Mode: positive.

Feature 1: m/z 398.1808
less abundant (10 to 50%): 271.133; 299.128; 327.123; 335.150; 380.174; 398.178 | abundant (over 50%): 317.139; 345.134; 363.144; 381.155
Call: C19H28NO8+; most likely C19H24O8 as [M+NH4]+. No structure assigned. Eluted at 261 s.
Fragment ions: 271.133 C17H19O3+; 299.128 C18H19O4+ (loss of CH9NO4); 317.139 C18H21O5+ (loss of CH7NO3); 327.123 C19H19O5+ (loss of H9NO3); 335.150 C18H23O6+ (loss of CH5NO2); 345.134 C19H21O6+ (loss of 2 H2O + NH3); 363.144 C19H23O7+ (loss of H2O + NH3); 381.155 C19H25O8+ (loss of NH3); 398.178 C19H28NO8+ precursor

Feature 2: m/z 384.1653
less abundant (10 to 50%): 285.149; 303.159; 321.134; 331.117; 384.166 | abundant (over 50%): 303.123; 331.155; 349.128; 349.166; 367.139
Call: The ion is C18H26NO8+. Eluted at 261 s.
Fragment ions: 303.123 C17H19O5+ (loss of CH7NO3); 321.134 C17H21O6+ (loss of CH5NO2); 331.117 C18H19O6+ (loss of 2 H2O + NH3); 349.128 C18H21O7+ (loss of H2O + NH3); 367.139 C18H23O8+ (loss of NH3); 384.166 C18H26NO8+ precursor

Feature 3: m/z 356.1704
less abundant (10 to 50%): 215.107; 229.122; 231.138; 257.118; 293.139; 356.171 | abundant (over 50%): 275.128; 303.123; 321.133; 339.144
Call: The ion is C17H26NO7+. Eluted at 262 s.
Fragment ions: 215.107 C14H15O2+; 229.122 C15H17O2+; 231.138 C15H19O2+; 257.118 C16H17O3+ (loss of CH9NO4); 275.128 C16H19O4+ (loss of CH7NO3); 293.139 C16H21O5+ (loss of CH5NO2); 303.123 C17H19O5+ (loss of 2 H2O + NH3); 321.133 C17H21O6+ (loss of H2O + NH3); 339.144 C17H23O7+ (loss of NH3); 356.171 C17H26NO7+ precursor

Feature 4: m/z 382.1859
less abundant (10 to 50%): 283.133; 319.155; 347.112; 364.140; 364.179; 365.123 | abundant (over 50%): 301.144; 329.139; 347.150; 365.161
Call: The ion is C19H28NO7+. Eluted at 263 s.
Fragment ions: 283.133 C18H19O3+ (loss of CH9NO4); 301.144 C18H21O4+ (loss of CH7NO3); 319.155 C18H23O5+ (loss of CH5NO2); 329.139 C19H21O5+ (loss of 2 H2O + NH3); 347.150 C19H23O6+ (loss of H2O + NH3); 365.161 C19H25O7+ (loss of NH3)

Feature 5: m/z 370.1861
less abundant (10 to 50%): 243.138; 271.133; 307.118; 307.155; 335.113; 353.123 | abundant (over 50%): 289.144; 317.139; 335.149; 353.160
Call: The ion is C18H28NO7+. Eluted at 264 s.
Fragment ions: 243.138 C16H19O2+; 271.133 C17H19O3+ (loss of CH9NO4); 289.144 C17H21O4+ (loss of CH7NO3); 307.118 C16H19O6+ (loss of C2H9NO); 307.155 C17H23O5+ (loss of CH5NO2); 317.139 C18H21O5+ (loss of 2 H2O + NH3); 335.149 C18H23O6+ (loss of H2O + NH3); 353.160 C18H25O7+ (loss of NH3)

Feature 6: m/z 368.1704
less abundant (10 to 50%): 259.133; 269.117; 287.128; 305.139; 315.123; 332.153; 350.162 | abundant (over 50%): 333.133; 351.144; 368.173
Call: The ion is C18H26NO7+. Eluted at 265 s.
Fragment ions: 259.133 C16H19O3+; 269.117 C17H17O3+ (loss of CH9NO4); 287.128 C17H19O4+ (loss of CH7NO3); 305.139 C17H21O5+ (loss of CH5NO2); 315.123 C18H19O5+ (loss of 2 H2O + NH3); 333.133 C18H21O6+ (loss of H2O + NH3); 351.144 C18H23O7+ (loss of NH3); 368.173 C18H26NO7+ precursor

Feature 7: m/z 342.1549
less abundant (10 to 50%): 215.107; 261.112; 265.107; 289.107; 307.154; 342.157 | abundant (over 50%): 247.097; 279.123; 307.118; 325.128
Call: The ion is C16H24NO7+. Eluted at 266 s.
Fragment ions: 215.107 C14H15O2+; 247.097 C14H15O4+ (loss of C2H9NO3); 261.112 C15H17O4+ (loss of CH7NO3); 265.107 C14H17O5+ (loss of C2H7NO2); 279.123 C15H19O5+ (loss of CH5NO2); 289.107 C16H17O5+ (loss of 2 H2O + NH3); 307.118 C16H19O6+ (loss of H2O + NH3); 325.128 C16H21O7+ (loss of NH3); 342.157 C16H24NO7+ precursor

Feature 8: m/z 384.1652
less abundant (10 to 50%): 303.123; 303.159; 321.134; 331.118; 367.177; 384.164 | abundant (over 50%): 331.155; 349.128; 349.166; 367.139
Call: C18H26NO8+; most likely C18H22O8 as [M+NH4]+. No structure assigned. Eluted at 267 s.
Fragment ions: 303.123 C17H19O5+ (loss of CH7NO3); 321.134 C17H21O6+ (loss of CH5NO2); 331.118 C18H19O6+ (loss of 2 H2O + NH3); 349.128 C18H21O7+ (loss of H2O + NH3); 367.139 C18H23O8+ (loss of NH3); 384.164 C18H26NO8+ precursor

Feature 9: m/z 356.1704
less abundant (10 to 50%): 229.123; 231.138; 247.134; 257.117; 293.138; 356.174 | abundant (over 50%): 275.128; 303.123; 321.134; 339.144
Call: The ion is C17H26NO7+. Eluted at 268 s.
Fragment ions: 229.123 C15H17O2+; 231.138 C15H19O2+; 247.134 C15H19O3+; 257.117 C16H17O3+ (loss of CH9NO4); 275.128 C16H19O4+ (loss of CH7NO3); 293.138 C16H21O5+ (loss of CH5NO2); 303.123 C17H19O5+ (loss of 2 H2O + NH3); 321.134 C17H21O6+ (loss of H2O + NH3); 339.144 C17H23O7+ (loss of NH3); 356.174 C17H26NO7+ precursor

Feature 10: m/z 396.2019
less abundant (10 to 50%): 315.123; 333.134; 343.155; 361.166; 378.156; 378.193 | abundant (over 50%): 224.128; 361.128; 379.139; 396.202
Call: The ion is C20H30NO7+. Eluted at 270 s.
Fragment ions: 224.128 C12H18NO3+; 315.123 C18H19O5+ (loss of C2H11NO2); 333.134 C18H21O6+ (loss of C2H9NO); 343.155 C20H23O5+ (loss of 2 H2O + NH3); 361.166 C20H25O6+ (loss of H2O + NH3); 396.202 C20H30NO7+ precursor

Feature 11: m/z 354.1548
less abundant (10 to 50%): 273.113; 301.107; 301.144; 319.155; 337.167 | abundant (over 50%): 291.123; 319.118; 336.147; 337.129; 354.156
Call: The ion is C17H24NO7+. Eluted at 270 s.
Fragment ions: 273.113 C16H17O4+ (loss of CH7NO3); 291.123 C16H19O5+ (loss of CH5NO2); 301.107 C17H17O5+ (loss of 2 H2O + NH3); 319.118 C17H19O6+ (loss of H2O + NH3); 337.129 C17H21O7+ (loss of NH3); 354.156 C17H24NO7+ precursor

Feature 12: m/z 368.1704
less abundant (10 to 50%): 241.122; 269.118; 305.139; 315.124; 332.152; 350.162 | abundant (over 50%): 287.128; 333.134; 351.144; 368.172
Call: The ion is C18H26NO7+. Eluted at 271 s.
Fragment ions: 241.122 C16H17O2+; 269.118 C17H17O3+ (loss of CH9NO4); 287.128 C17H19O4+ (loss of CH7NO3); 305.139 C17H21O5+ (loss of CH5NO2); 315.124 C18H19O5+ (loss of 2 H2O + NH3); 333.134 C18H21O6+ (loss of H2O + NH3); 351.144 C18H23O7+ (loss of NH3); 368.172 C18H26NO7+ precursor

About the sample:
Source given for the study: environmental samples
Acquired on: Q Exactive
Study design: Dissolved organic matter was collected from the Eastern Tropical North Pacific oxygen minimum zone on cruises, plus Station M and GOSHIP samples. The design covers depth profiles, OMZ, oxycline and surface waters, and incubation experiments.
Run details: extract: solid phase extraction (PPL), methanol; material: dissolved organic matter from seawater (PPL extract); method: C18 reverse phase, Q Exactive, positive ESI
Dataset: Lab ETNP 2017 and 2018
Tags: DOM, marine metabolomes
Repository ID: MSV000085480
